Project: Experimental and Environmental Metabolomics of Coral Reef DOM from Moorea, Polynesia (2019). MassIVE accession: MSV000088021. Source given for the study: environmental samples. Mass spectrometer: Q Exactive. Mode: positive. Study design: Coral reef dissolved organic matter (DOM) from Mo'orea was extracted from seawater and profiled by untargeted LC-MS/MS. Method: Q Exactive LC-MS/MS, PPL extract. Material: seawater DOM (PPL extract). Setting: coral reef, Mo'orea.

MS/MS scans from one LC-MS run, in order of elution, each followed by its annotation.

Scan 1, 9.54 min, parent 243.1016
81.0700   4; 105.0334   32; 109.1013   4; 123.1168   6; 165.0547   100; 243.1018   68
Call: Likely formula C15H14O3 ([M+H]+, ion C15H15O3+).
Fragment ions: 81.0700 C6H9+ (loss of C9H6O3) | 105.0334 C7H5O+ (loss of C8H10O2) | 165.0547 C9H9O3+ (loss of C6H6) | 243.1018 C15H15O3+ precursor

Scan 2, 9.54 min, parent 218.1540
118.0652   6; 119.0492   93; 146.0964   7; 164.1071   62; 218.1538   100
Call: Likely formula C14H19NO ([M+H]+, ion C14H20NO+). Class: Benzene and substituted derivatives.
Fragment ions: 118.0652 C8H8N+ (loss of C6H12O) | 119.0492 C8H7O+ (loss of C6H13N) | 146.0964 C10H12N+ (loss of C4H8O) | 164.1071 C10H14NO+ (loss of C4H6) | 218.1538 C14H20NO+ precursor

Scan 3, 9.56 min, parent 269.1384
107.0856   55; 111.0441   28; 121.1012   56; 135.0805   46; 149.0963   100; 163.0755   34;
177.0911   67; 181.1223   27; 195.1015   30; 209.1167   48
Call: Composition C14H21O5+; not identified further.
Fragment ions: 107.0856 C8H11+ (loss of C6H10O5) | 111.0441 C6H7O2+ (loss of C8H14O3) | 121.1012 C9H13+ (loss of C5H8O5) | 135.0805 C9H11O+ (loss of C5H10O4) | 149.0963 C10H13O+ (loss of C4H8O4) | 163.0755 C10H11O2+ (loss of C4H10O3) | 177.0911 C11H13O2+ (loss of C3H8O3) | 181.1223 C11H17O2+ (loss of C3H4O3) | 195.1015 C11H15O3+ (loss of C3H6O2) | 209.1167 C12H17O3+ (loss of C2H4O2)

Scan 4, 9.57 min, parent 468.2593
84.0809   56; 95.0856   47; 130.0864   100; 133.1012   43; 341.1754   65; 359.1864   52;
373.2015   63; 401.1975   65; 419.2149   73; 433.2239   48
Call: Composition C24H38NO8+; not identified further.
Fragment ions: 95.0856 C7H11+ | 133.1012 C10H13+ | 341.1754 C21H25O4+ (loss of C3H13NO4) | 359.1864 C21H27O5+ (loss of C3H11NO3) | 373.2015 C22H29O5+ (loss of C2H9NO3)

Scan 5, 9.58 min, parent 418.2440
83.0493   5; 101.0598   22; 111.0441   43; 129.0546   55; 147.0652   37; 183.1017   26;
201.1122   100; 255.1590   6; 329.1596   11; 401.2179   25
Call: Composition C20H36NO8+; not identified further.
Fragment ions: 83.0493 C5H7O+ | 101.0598 C5H9O2+ | 111.0441 C6H7O2+ | 129.0546 C6H9O3+ | 147.0652 C6H11O4+ | 183.1017 C10H15O3+ | 201.1122 C10H17O4+ | 255.1590 C14H23O4+ (loss of C6H13NO4) | 329.1596 C16H25O7+ (loss of C4H11NO) | 401.2179 C20H33O8+ (loss of NH3)

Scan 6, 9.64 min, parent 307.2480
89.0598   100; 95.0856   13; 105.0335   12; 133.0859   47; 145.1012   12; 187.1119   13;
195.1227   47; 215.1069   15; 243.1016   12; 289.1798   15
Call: Likely formula C16H34O5 ([M+H]+, ion C16H35O5+).
Fragment ions: 89.0598 C4H9O2+ | 95.0856 C7H11+ | 133.0859 C6H13O3+ (loss of C10H22O2) | 145.1012 C11H13+ (loss of C5H22O5) | 195.1227 C8H19O5+ (loss of C8H16)
Possible structures for C16H34O5 [M+H]+ (probability): CCCCCCCCOCCOCCOCCOCCO 0.28 | not listed 0.72

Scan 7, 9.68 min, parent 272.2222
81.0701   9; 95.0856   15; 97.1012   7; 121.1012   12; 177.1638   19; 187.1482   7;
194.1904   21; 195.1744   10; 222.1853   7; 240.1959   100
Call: Composition C15H30NO3+; not identified further.
Fragment ions: 81.0701 C6H9+ (loss of C9H21NO3) | 95.0856 C7H11+ (loss of C8H19NO3) | 97.1012 C7H13+ (loss of C8H17NO3) | 121.1012 C9H13+ (loss of C6H17NO3) | 177.1638 C13H21+ (loss of C2H9NO3) | 187.1482 C14H19+ (loss of CH11NO3) | 194.1904 C13H24N+ (loss of C2H6O3) | 195.1744 C13H23O+ (loss of C2H7NO2) | 222.1853 C14H24NO+ (loss of CH6O2) | 240.1959 C14H26NO2+ (loss of CH4O)

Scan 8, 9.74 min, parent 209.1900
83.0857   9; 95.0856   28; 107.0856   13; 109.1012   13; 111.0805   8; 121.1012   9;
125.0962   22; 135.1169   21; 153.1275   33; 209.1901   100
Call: Composition C14H25O+; not identified further.
Fragment ions: 83.0857 C6H11+ (loss of C8H14O) | 95.0856 C7H11+ (loss of C7H14O) | 107.0856 C8H11+ (loss of C6H14O) | 109.1012 C8H13+ (loss of C6H12O) | 111.0805 C7H11O+ (loss of C7H14) | 121.1012 C9H13+ (loss of C5H12O) | 125.0962 C8H13O+ (loss of C6H12) | 135.1169 C10H15+ (loss of C4H10O) | 153.1275 C10H17O+ (loss of C4H8) | 209.1901 C14H25O+ precursor
